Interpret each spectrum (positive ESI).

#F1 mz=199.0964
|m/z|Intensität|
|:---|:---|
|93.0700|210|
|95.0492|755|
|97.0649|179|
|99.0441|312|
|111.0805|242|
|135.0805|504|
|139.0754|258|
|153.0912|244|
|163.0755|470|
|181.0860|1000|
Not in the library, but it fragments like 7,8-dihydroxy-3,5,7-trimethyl-8,8a-dihydro-1H-isochromen-6(7H)-one (CC1=CC2=C(C)C(=O)C(C)(O)C(O)C2CO1) offset by -26.0157 = -C2H2. So [M+H]+ of C10H14O4. The link is tentative. Elutes at 220 s.
Peaks: 181.0860 C10H13O3+ loss of H2O; 163.0755 C10H11O2+ loss of 2 H2O; 153.0912 C9H13O2+ loss of CH2O2; 139.0754 C8H11O2+ loss of C2H4O2; 135.0805 C9H11O+ loss of CH2O2 + H2O; 111.0805 C7H11O+ loss of C3H4O3; 97.0649 C6H9O+ loss of C4H6O3; 95.0492 C6H7O+ loss of C4H8O3; 93.0700 C7H9+ loss of C3H6O4

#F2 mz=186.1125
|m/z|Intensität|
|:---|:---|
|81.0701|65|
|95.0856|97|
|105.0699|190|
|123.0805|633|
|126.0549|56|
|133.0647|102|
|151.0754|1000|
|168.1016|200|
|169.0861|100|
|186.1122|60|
Ion formula C9H16NO3+; adduct and structure open. Elutes at 162 s.
Peaks: 186.1122 precursor; 169.0861 C9H13O3+ loss of NH3; 168.1016 C9H14NO2+ loss of H2O; 151.0754 C9H11O2+ loss of H2O + NH3; 133.0647 C9H9O+ loss of 2 H2O + NH3; 126.0549 C6H8NO2+ loss of C3H8O; 123.0805 C8H11O+ loss of CH5NO2; 105.0699 C8H9+ loss of CH7NO3; 95.0856 C7H11+ loss of C2H5NO3; 81.0701 C6H9+ loss of C3H7NO3

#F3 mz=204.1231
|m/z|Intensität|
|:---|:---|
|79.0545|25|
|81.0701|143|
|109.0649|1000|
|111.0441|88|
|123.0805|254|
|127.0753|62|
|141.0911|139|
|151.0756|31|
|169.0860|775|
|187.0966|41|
Ion formula C9H18NO4+; adduct and structure open. Likely class: Lactones. Elutes at 193 s.
Peaks: 187.0966 C9H15O4+ loss of NH3; 169.0860 C9H13O3+ loss of H2O + NH3; 141.0911 C8H13O2+ loss of CH5NO2; 127.0753 C7H11O2+ loss of C2H7NO2; 123.0805 C8H11O+ loss of CH7NO3; 111.0441 C6H7O2+ loss of C3H11NO2; 109.0649 C7H9O+ loss of C2H9NO3; 81.0701 C6H9+ loss of C3H9NO4

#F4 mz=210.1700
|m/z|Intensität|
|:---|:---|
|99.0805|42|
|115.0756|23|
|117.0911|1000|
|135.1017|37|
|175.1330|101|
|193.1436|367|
Ion C9H24NO4+, likely [M+NH4]+ of C9H20O4; structure open. Likely class: Organooxygen compounds. Elutes at 201 s.
Ranked candidates for C9H20O4 [M+NH4]+: 1-[2-(2-hydroxypropoxy)propoxy]propan-2-ol, CC(O)COCC(C)OCC(C)O, p=0.12; 3-[3-(3-hydroxypropoxy)propoxy]propan-1-ol, OCCCOCCCOCCCO, p=0.08; none of these, p=0.80
Peaks: 193.1436 C9H21O4+ loss of NH3; 175.1330 C9H19O3+ loss of H2O + NH3; 117.0911 C6H13O2+ loss of C3H11NO2; 99.0805 C6H11O+ loss of C3H13NO3

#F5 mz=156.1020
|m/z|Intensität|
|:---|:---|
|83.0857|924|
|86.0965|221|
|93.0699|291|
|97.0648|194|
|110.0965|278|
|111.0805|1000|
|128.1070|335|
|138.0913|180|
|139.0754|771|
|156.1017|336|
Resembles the [M+H-H2O]+ spectrum of Norepinephrine (NCC(O)c1ccc(O)c(O)c1, m/z 152.0706); the precursor differs by +H4. Ion formula C8H14NO2+. The scaffold is a hypothesis. Elutes at 190 s.
Peaks: 156.1017 precursor; 139.0754 C8H11O2+ loss of NH3; 138.0913 C8H12NO+ loss of H2O; 128.1070 C7H14NO+ loss of CO; 111.0805 C7H11O+ loss of CH3NO; 110.0965 C7H12N+ loss of CH2O2; 97.0648 C6H9O+ loss of C2H5NO; 93.0699 C7H9+ loss of CH5NO2; 83.0857 C6H11+ loss of C2H3NO2

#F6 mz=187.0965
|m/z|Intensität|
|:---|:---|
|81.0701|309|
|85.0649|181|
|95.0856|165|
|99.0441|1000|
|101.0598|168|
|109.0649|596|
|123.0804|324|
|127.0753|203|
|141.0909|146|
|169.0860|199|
Ion formula C9H15O4+; adduct and structure open. Elutes at 197 s.
Peaks: 169.0860 C9H13O3+ loss of H2O; 141.0909 C8H13O2+ loss of CH2O2; 127.0753 C7H11O2+ loss of C2H4O2; 123.0804 C8H11O+ loss of CH2O2 + H2O; 109.0649 C7H9O+ loss of C2H6O3; 101.0598 C5H9O2+ loss of C4H6O2; 99.0441 C5H7O2+ loss of C4H8O2; 95.0856 C7H11+ loss of C2H4O4; 85.0649 C5H9O+ loss of C4H6O3; 81.0701 C6H9+ loss of C3H6O4

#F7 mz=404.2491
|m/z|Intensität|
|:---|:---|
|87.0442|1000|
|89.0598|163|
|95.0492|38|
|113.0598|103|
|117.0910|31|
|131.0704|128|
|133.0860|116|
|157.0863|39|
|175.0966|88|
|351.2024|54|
Ion formula C16H38NO10+; adduct and structure open. Another ion of the same compound would help confirm this. Elutes at 203 s.
Peaks: 351.2024 C16H31O8+ loss of 2 H2O + NH3; 175.0966 C8H15O4+; 133.0860 C6H13O3+; 131.0704 C6H11O3+; 113.0598 C6H9O2+; 89.0598 C4H9O2+; 87.0442 C4H7O2+

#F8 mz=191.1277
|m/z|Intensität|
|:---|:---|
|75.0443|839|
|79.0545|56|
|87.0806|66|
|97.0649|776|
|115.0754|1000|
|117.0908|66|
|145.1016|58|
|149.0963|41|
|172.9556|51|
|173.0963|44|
Ion formula C9H19O4+; adduct and structure open. Elutes at 185 s.
Peaks: 117.0908 C6H13O2+ loss of C3H6O2; 115.0754 C6H11O2+ loss of C3H8O2; 97.0649 C6H9O+ loss of C3H10O3; 87.0806 C5H11O+ loss of C4H8O3; 79.0545 C6H7+ loss of C3H12O4; 75.0443 C3H7O2+ loss of C6H12O2

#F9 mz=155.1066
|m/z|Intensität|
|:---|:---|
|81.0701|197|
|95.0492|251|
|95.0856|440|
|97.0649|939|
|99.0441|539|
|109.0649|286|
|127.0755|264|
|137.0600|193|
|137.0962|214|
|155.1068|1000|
Ion formula C9H15O2+; adduct and structure open. Elutes at 175 s.
Peaks: 155.1068 precursor; 137.0962 C9H13O+ loss of H2O; 127.0755 C7H11O2+ loss of C2H4; 109.0649 C7H9O+ loss of C2H6O; 99.0441 C5H7O2+ loss of C4H8; 97.0649 C6H9O+ loss of C3H6O; 95.0856 C7H11+ loss of C2H4O2; 95.0492 C6H7O+ loss of C3H8O; 81.0701 C6H9+ loss of C3H6O2

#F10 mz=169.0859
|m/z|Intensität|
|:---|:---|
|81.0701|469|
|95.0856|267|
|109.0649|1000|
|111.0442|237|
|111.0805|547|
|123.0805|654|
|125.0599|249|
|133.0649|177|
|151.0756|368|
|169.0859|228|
Ion formula C9H13O3+; adduct and structure open. Elutes at 150 s.
Peaks: 169.0859 precursor; 151.0756 C9H11O2+ loss of H2O; 133.0649 C9H9O+ loss of 2 H2O; 125.0599 C7H9O2+ loss of C2H4O; 123.0805 C8H11O+ loss of CH2O2; 111.0805 C7H11O+ loss of C2H2O2; 111.0442 C6H7O2+ loss of C3H6O; 109.0649 C7H9O+ loss of C2H4O2; 95.0856 C7H11+ loss of C2H2O3; 81.0701 C6H9+ loss of C3H4O3

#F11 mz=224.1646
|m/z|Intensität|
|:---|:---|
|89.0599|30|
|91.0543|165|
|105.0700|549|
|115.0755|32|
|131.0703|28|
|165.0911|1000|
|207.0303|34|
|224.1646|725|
Ion formula C13H22NO2+; adduct and structure open. Elutes at 169 s.
Peaks: 224.1646 precursor; 165.0911 C10H13O2+ loss of C3H9N; 105.0700 C8H9+ loss of C5H13NO2; 91.0543 C7H7+ loss of C6H15NO2

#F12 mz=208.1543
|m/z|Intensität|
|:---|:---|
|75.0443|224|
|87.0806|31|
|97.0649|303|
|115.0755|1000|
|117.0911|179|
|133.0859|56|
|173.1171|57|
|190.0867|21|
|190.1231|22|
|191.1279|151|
Ion C9H22NO4+, likely [M+NH4]+ of C9H18O4; structure open. Elutes at 188 s.
Peaks: 191.1279 C9H19O4+ loss of NH3; 173.1171 C9H17O3+ loss of H2O + NH3; 133.0859 C6H13O3+ loss of C3H9NO; 117.0911 C6H13O2+ loss of C3H9NO2; 115.0755 C6H11O2+ loss of C3H11NO2; 97.0649 C6H9O+ loss of C3H13NO3; 75.0443 C3H7O2+ loss of C6H15NO2

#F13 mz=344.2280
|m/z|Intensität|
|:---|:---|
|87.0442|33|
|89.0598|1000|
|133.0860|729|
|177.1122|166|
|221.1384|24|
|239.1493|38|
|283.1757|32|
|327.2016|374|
Best structure, with high confidence: heptaethylene glycol, OCCOCCOCCOCCOCCOCCOCCO (C14H30O8, [M+NH4]+). Likely class: Organooxygen compounds. Elutes at 188 s.
Ranked candidates for C14H30O8 [M+NH4]+: heptaethylene glycol, OCCOCCOCCOCCOCCOCCOCCO, p=0.96; none of these, p=0.04
Peaks: 327.2016 C14H31O8+ loss of NH3; 177.1122 C8H17O4+ loss of C6H17NO4; 133.0860 C6H13O3+; 89.0598 C4H9O2+

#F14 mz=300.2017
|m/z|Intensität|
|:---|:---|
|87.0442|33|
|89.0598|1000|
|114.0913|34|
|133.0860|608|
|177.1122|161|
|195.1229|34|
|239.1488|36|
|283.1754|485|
Best structure, with high confidence: Hexaethylene glycol, OCCOCCOCCOCCOCCOCCO (C12H26O7, [M+NH4]+). Likely class: Organooxygen compounds. Elutes at 165 s.
Ranked candidates for C12H26O7 [M+NH4]+: Hexaethylene glycol, OCCOCCOCCOCCOCCOCCO, p=0.95; none of these, p=0.05
Peaks: 283.1754 C12H27O7+ loss of NH3; 133.0860 C6H13O3+ loss of C6H17NO4; 89.0598 C4H9O2+

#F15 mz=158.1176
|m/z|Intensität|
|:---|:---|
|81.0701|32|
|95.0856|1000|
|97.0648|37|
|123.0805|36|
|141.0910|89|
Ion formula C8H16NO2+; adduct and structure open. Elutes at 192 s.
Peaks: 141.0910 C8H13O2+ loss of NH3; 95.0856 C7H11+ loss of CH5NO2

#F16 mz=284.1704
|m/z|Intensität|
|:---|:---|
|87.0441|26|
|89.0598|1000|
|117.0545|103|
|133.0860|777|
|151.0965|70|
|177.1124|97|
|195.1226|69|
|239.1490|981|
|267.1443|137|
Ion C11H26NO7+, likely [M+NH4]+ of C11H22O7; structure open. Elutes at 200 s.
Ranked candidates for C11H22O7 [M+NH4]+: O=COCCOCCOCCOCCOCCO (in silico), p=0.21; none of these, p=0.79
Peaks: 267.1443 C11H23O7+ loss of NH3; 239.1490 C10H23O6+ loss of CH3NO; 195.1226 C8H19O5+ loss of C3H7NO2; 177.1124 C8H17O4+ loss of C3H9NO3; 151.0965 C6H15O4+ loss of C5H11NO3; 133.0860 C6H13O3+ loss of C5H13NO4; 117.0545 C5H9O3+ loss of C6H17NO4; 89.0598 C4H9O2+ loss of C7H17NO5

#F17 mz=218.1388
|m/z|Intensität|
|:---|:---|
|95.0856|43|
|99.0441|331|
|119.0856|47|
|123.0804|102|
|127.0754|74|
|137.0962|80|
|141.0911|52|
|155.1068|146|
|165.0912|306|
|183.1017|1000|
Ion C10H20NO4+, likely [M+NH4]+ of C10H16O4; structure open. Elutes at 206 s.
Ranked candidates for C10H16O4 [M+NH4]+: 6,9-dioxo-decanoic acid, CC(=O)CCC(=O)CCCCC(=O)O, p=0.22; none of these, p=0.78
Peaks: 183.1017 C10H15O3+ loss of H2O + NH3; 165.0912 C10H13O2+ loss of 2 H2O + NH3; 155.1068 C9H15O2+ loss of CH5NO2; 141.0911 C8H13O2+ loss of C2H7NO2; 137.0962 C9H13O+ loss of CH7NO3; 127.0754 C7H11O2+ loss of C3H9NO2; 123.0804 C8H11O+ loss of C2H9NO3; 119.0856 C9H11+ loss of CH9NO4; 99.0441 C5H7O2+ loss of C5H13NO2; 95.0856 C7H11+ loss of C3H9NO4

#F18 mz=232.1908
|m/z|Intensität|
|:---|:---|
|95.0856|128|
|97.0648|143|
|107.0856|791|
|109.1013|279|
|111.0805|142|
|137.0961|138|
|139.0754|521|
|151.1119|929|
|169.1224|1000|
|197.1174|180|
Ion C12H26NO3+, likely [M+NH4]+ of C12H22O3; structure open. Elutes at 212 s.
Peaks: 169.1224 C10H17O2+ loss of C2H9NO; 151.1119 C10H15O+ loss of C2H11NO2; 137.0961 C9H13O+ loss of C3H13NO2; 111.0805 C7H11O+ loss of C5H15NO2; 109.1013 C8H13+ loss of C4H13NO3; 107.0856 C8H11+ loss of C4H15NO3; 97.0648 C6H9O+ loss of C6H17NO2; 95.0856 C7H11+ loss of C5H15NO3

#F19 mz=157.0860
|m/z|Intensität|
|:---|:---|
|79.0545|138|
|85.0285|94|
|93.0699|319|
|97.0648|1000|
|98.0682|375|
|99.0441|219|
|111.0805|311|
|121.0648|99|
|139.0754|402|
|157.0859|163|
Ion formula C8H13O3+; adduct and structure open. Elutes at 169 s.
Peaks: 157.0859 precursor; 139.0754 C8H11O2+ loss of H2O; 121.0648 C8H9O+ loss of 2 H2O; 111.0805 C7H11O+ loss of CH2O2; 99.0441 C5H7O2+ loss of C3H6O; 97.0648 C6H9O+ loss of C2H4O2; 93.0699 C7H9+ loss of CH2O2 + H2O; 85.0285 C4H5O2+ loss of C4H8O; 79.0545 C6H7+ loss of C2H6O3

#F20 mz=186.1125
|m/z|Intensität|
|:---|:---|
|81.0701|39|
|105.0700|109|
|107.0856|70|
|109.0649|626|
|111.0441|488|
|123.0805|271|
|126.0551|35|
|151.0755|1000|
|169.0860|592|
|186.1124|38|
Ion formula C9H16NO3+; adduct and structure open. Elutes at 207 s.
Peaks: 186.1124 precursor; 169.0860 C9H13O3+ loss of NH3; 151.0755 C9H11O2+ loss of H2O + NH3; 123.0805 C8H11O+ loss of CH5NO2; 111.0441 C6H7O2+ loss of C3H9NO; 109.0649 C7H9O+ loss of C2H7NO2; 107.0856 C8H11+ loss of CH5NO3; 105.0700 C8H9+ loss of CH7NO3

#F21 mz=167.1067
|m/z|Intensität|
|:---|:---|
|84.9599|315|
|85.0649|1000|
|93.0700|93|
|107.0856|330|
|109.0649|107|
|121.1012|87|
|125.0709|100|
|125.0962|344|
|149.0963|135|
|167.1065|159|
Ion formula C10H15O2+; adduct and structure open. Elutes at 200 s.
Peaks: 167.1065 precursor; 149.0963 C10H13O+ loss of H2O; 125.0962 C8H13O+ loss of C2H2O; 109.0649 C7H9O+ loss of C3H6O; 107.0856 C8H11+ loss of C2H4O2; 93.0700 C7H9+ loss of C3H6O2; 85.0649 C5H9O+ loss of C5H6O

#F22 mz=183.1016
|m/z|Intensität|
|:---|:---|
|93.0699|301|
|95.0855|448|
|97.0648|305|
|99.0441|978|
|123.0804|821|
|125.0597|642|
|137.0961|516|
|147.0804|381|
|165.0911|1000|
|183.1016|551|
Ion formula C10H15O3+; adduct and structure open. Elutes at 206 s.
Peaks: 183.1016 precursor; 165.0911 C10H13O2+ loss of H2O; 147.0804 C10H11O+ loss of 2 H2O; 137.0961 C9H13O+ loss of CH2O2; 125.0597 C7H9O2+ loss of C3H6O; 123.0804 C8H11O+ loss of C2H4O2; 99.0441 C5H7O2+ loss of C5H8O; 97.0648 C6H9O+ loss of C4H6O2; 95.0855 C7H11+ loss of C3H4O3; 93.0699 C7H9+ loss of C3H6O3

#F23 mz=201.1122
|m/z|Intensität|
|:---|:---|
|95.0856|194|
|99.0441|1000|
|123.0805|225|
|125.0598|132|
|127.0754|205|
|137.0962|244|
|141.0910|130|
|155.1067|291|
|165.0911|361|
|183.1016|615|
Ion formula C10H17O4+; adduct and structure open. Elutes at 199 s.
Peaks: 183.1016 C10H15O3+ loss of H2O; 165.0911 C10H13O2+ loss of 2 H2O; 155.1067 C9H15O2+ loss of CH2O2; 141.0910 C8H13O2+ loss of C2H4O2; 137.0962 C9H13O+ loss of CH2O2 + H2O; 127.0754 C7H11O2+ loss of C3H6O2; 125.0598 C7H9O2+ loss of C3H8O2; 123.0805 C8H11O+ loss of C2H6O3; 99.0441 C5H7O2+ loss of C5H10O2; 95.0856 C7H11+ loss of C3H6O4

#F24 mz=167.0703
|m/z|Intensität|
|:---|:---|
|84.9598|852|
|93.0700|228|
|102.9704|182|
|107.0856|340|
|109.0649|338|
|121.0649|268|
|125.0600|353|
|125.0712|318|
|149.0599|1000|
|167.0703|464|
Ion formula C9H11O3+; adduct and structure open. Elutes at 166 s.
Peaks: 167.0703 precursor; 149.0599 C9H9O2+ loss of H2O; 125.0600 C7H9O2+ loss of C2H2O; 121.0649 C8H9O+ loss of CH2O2; 109.0649 C7H9O+ loss of C2H2O2; 93.0700 C7H9+ loss of C2H2O3

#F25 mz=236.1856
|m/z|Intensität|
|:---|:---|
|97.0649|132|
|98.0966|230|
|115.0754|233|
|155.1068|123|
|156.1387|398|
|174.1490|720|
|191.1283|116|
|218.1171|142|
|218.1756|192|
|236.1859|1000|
Ion formula C11H26NO4+; adduct and structure open. Elutes at 186 s.
Peaks: 236.1859 precursor; 218.1756 C11H24NO3+ loss of H2O; 191.1283 C9H19O4+ loss of C2H7N; 174.1490 C9H20NO2+ loss of C2H6O2; 156.1387 C9H18NO+ loss of C2H8O3; 155.1068 C9H15O2+ loss of C2H11NO2; 115.0754 C6H11O2+ loss of C5H15NO2; 98.0966 C6H12N+ loss of C5H14O4; 97.0649 C6H9O+ loss of C5H17NO3

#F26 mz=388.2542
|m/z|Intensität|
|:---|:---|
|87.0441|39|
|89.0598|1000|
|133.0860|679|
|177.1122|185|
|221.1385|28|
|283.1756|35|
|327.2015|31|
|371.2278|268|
Best structure, with high confidence: Octaethylene glycol, OCCOCCOCCOCCOCCOCCOCCOCCO (C16H34O9, [M+NH4]+). Likely class: Organooxygen compounds. Elutes at 208 s.
Ranked candidates for C16H34O9 [M+NH4]+: Octaethylene glycol, OCCOCCOCCOCCOCCOCCOCCOCCO, p=0.91; none of these, p=0.09
Peaks: 371.2278 C16H35O9+ loss of NH3; 177.1122 C8H17O4+; 133.0860 C6H13O3+; 89.0598 C4H9O2+

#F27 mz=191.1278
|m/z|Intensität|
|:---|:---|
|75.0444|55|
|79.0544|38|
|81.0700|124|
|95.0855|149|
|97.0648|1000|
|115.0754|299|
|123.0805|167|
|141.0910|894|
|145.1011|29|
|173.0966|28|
Ion C9H19O4+, likely [M+H]+ of C9H18O4; structure open. Elutes at 206 s.
Ranked candidates for C9H18O4 [M+H]+: 2-(methoxymethyl)-4,6-dimethyloxane-3,5-diol, COCC1OC(C)C(O)C(C)C1O, p=0.04; methyl (6S)-6,8-dihydroxyoctanoate, COC(=O)CCCCC(O)CCO, p=0.04; 2-(methoxymethyl)-5,6-dimethyloxane-3,4-diol, COCC1OC(C)C(C)C(O)C1O, p=0.04; none of these, p=0.88
Peaks: 141.0910 C8H13O2+ loss of CH6O2; 123.0805 C8H11O+ loss of CH8O3; 115.0754 C6H11O2+ loss of C3H8O2; 97.0648 C6H9O+ loss of C3H10O3; 95.0855 C7H11+ loss of C2H8O4; 81.0700 C6H9+ loss of C3H10O4; 75.0444 C3H7O2+ loss of C6H12O2

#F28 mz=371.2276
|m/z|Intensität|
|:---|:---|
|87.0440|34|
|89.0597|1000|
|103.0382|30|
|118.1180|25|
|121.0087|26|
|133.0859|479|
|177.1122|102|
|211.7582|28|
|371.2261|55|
Best structure, with high confidence: Octaethylene glycol, OCCOCCOCCOCCOCCOCCOCCOCCO (C16H34O9, [M+H]+). Likely class: Organooxygen compounds. Elutes at 209 s.
Ranked candidates for C16H34O9 [M+H]+: Octaethylene glycol, OCCOCCOCCOCCOCCOCCOCCOCCO, p=0.92; none of these, p=0.08
Peaks: 371.2261 precursor; 177.1122 C8H17O4+ loss of C8H18O5; 133.0859 C6H13O3+; 89.0597 C4H9O2+

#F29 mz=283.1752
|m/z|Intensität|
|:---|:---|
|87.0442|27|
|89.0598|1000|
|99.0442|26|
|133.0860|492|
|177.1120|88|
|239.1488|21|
Level 2: Hexaethylene glycol | C12H26O7 | [M+H]+ | O(CCO)CCOCCOCCOCCOCCO. Belongs to Organic oxygen compounds / Organooxygen compounds. Elutes at 164 s.
Peaks: 239.1488 C10H23O6+ loss of C2H4O; 177.1120 C8H17O4+ loss of C4H10O3; 133.0860 C6H13O3+ loss of C6H14O4; 89.0598 C4H9O2+ loss of C8H18O5; 87.0442 C4H7O2+ loss of C8H20O5

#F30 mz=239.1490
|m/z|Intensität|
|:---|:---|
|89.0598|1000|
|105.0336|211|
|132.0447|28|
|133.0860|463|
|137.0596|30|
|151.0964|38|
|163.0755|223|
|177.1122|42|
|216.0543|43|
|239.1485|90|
Ion formula C10H23O6+; adduct and structure open. Likely class: Organooxygen compounds. May be an in-source fragment. Elutes at 153 s.
Peaks: 239.1485 precursor; 177.1122 C8H17O4+ loss of C2H6O2; 133.0860 C6H13O3+ loss of C4H10O3; 105.0336 C7H5O+ loss of C3H18O5; 89.0598 C4H9O2+ loss of C6H14O4

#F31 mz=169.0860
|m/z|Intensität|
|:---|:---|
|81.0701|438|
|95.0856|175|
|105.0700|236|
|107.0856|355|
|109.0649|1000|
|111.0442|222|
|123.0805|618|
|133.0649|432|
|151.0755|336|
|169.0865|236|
Ion formula C9H13O3+; adduct and structure open. Elutes at 171 s.
Ranked candidates for C9H12O3 [M+H]+: 3-methyl-2-(3-oxobutyl)-2H-furan-5-one, CC(=O)CCC1OC(=O)C=C1C, p=0.18; Epoxyoxophorone, CC1(C)CC(=O)C2OC2(C)C1=O, p=0.04; 2-(3-oxobutyl)cyclopentane-1,3-dione, CC(=O)CCC1C(=O)CCC1=O, p=0.03; CC(=O)CCC1=C(C)COC1=O (in silico), p=0.03; none of these, p=0.72
Peaks: 169.0865 precursor; 151.0755 C9H11O2+ loss of H2O; 133.0649 C9H9O+ loss of 2 H2O; 123.0805 C8H11O+ loss of CH2O2; 111.0442 C6H7O2+ loss of C3H6O; 109.0649 C7H9O+ loss of C2H4O2; 107.0856 C8H11+ loss of CH2O3; 105.0700 C8H9+ loss of CH2O2 + H2O; 95.0856 C7H11+ loss of C2H2O3; 81.0701 C6H9+ loss of C3H4O3

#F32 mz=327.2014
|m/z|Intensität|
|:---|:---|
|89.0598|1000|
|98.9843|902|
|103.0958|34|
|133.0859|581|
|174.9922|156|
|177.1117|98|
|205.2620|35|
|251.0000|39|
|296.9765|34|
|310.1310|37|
Best structure, with high confidence: heptaethylene glycol, OCCOCCOCCOCCOCCOCCOCCO (C14H30O8, [M+H]+). Likely class: Organooxygen compounds. Elutes at 203 s.
Ranked candidates for C14H30O8 [M+H]+: heptaethylene glycol, OCCOCCOCCOCCOCCOCCOCCO, p=0.95; none of these, p=0.05
Peaks: 177.1117 C8H17O4+ loss of C6H14O4; 133.0859 C6H13O3+ loss of C8H18O5; 89.0598 C4H9O2+

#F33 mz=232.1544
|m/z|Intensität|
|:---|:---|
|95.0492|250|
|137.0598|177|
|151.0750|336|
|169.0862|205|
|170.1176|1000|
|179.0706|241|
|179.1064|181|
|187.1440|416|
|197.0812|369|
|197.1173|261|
Ion formula C11H22NO4+; adduct and structure open. Elutes at 157 s.
Peaks: 197.1173 C11H17O3+ loss of H2O + NH3; 179.1064 C11H15O2+ loss of 2 H2O + NH3; 170.1176 C9H16NO2+ loss of C2H6O2; 169.0862 C9H13O3+ loss of C2H9NO; 151.0750 C9H11O2+ loss of C2H11NO2; 137.0598 C8H9O2+ loss of C3H13NO2; 95.0492 C6H7O+ loss of C5H15NO3

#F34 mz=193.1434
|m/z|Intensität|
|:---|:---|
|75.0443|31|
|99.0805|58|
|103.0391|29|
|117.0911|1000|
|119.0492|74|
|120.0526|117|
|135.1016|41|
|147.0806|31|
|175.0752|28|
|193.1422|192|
Ion C9H21O4+, likely [M+H]+ of C9H20O4; structure open. Likely class: Organooxygen compounds. Elutes at 197 s.
Ranked candidates for C9H20O4 [M+H]+: 3-[3-(3-hydroxypropoxy)propoxy]propan-1-ol, OCCCOCCCOCCCO, p=0.06; 1-[2-(2-hydroxypropoxy)propoxy]propan-2-ol, CC(O)COCC(C)OCC(C)O, p=0.06; 2-[2-(2-hydroxypropoxy)propoxy]propan-1-ol, CC(O)COC(C)COC(C)CO, p=0.04; 2-[1-(2-hydroxypropoxy)propan-2-yloxy]propan-1-ol, CC(O)COCC(C)OC(C)CO, p=0.04; none of these, p=0.80
Peaks: 193.1422 precursor; 135.1016 C6H15O3+ loss of C3H6O; 117.0911 C6H13O2+ loss of C3H8O2; 99.0805 C6H11O+ loss of C3H10O3

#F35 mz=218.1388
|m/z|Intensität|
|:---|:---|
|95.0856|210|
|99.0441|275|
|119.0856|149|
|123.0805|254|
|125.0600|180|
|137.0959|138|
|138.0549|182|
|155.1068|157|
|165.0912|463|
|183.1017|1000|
Ion formula C10H20NO4+; adduct and structure open. Elutes at 168 s.
Peaks: 183.1017 C10H15O3+ loss of H2O + NH3; 165.0912 C10H13O2+ loss of 2 H2O + NH3; 155.1068 C9H15O2+ loss of CH5NO2; 137.0959 C9H13O+ loss of CH7NO3; 125.0600 C7H9O2+ loss of C3H11NO2; 123.0805 C8H11O+ loss of C2H9NO3; 119.0856 C9H11+ loss of CH9NO4; 99.0441 C5H7O2+ loss of C5H13NO2; 95.0856 C7H11+ loss of C3H9NO4

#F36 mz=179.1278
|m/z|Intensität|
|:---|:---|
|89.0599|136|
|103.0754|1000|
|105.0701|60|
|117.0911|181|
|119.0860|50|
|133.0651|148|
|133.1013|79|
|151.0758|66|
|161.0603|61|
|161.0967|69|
Ion C8H19O4+, likely [M+H]+ of C8H18O4; structure open. Elutes at 160 s.
Peaks: 117.0911 C6H13O2+ loss of C2H6O2; 103.0754 C5H11O2+ loss of C3H8O2; 89.0599 C4H9O2+ loss of C4H10O2

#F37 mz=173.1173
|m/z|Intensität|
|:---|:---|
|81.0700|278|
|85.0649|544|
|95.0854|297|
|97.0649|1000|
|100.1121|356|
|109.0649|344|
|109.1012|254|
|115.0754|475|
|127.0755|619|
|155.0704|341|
Ion formula C9H17O3+; adduct and structure open. Elutes at 196 s.
Peaks: 127.0755 C7H11O2+ loss of C2H6O; 115.0754 C6H11O2+ loss of C3H6O; 109.1012 C8H13+ loss of CH2O2 + H2O; 109.0649 C7H9O+ loss of C2H8O2; 97.0649 C6H9O+ loss of C3H8O2; 95.0854 C7H11+ loss of C2H6O3; 85.0649 C5H9O+ loss of C4H8O2; 81.0700 C6H9+ loss of C3H8O3

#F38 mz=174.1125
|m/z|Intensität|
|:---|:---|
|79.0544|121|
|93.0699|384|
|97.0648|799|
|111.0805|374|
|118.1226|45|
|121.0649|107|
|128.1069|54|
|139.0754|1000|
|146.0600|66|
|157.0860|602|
Ion C8H16NO3+, likely [M+NH4]+ of C8H12O3; structure open. Elutes at 171 s.
Peaks: 157.0860 C8H13O3+ loss of NH3; 139.0754 C8H11O2+ loss of H2O + NH3; 121.0649 C8H9O+ loss of 2 H2O + NH3; 111.0805 C7H11O+ loss of CH5NO2; 97.0648 C6H9O+ loss of C2H7NO2; 93.0699 C7H9+ loss of CH7NO3; 79.0544 C6H7+ loss of C2H9NO3

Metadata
Source given for the study: environmental samples
Acquired on: Q Exactive
Preparation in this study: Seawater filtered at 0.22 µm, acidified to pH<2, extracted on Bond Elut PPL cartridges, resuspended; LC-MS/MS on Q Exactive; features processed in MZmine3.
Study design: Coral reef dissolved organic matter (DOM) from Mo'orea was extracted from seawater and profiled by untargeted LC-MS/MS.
Method: Q Exactive LC-MS/MS, PPL extract
Setting: coral reef, Mo'orea
Material: seawater DOM (PPL extract)
Data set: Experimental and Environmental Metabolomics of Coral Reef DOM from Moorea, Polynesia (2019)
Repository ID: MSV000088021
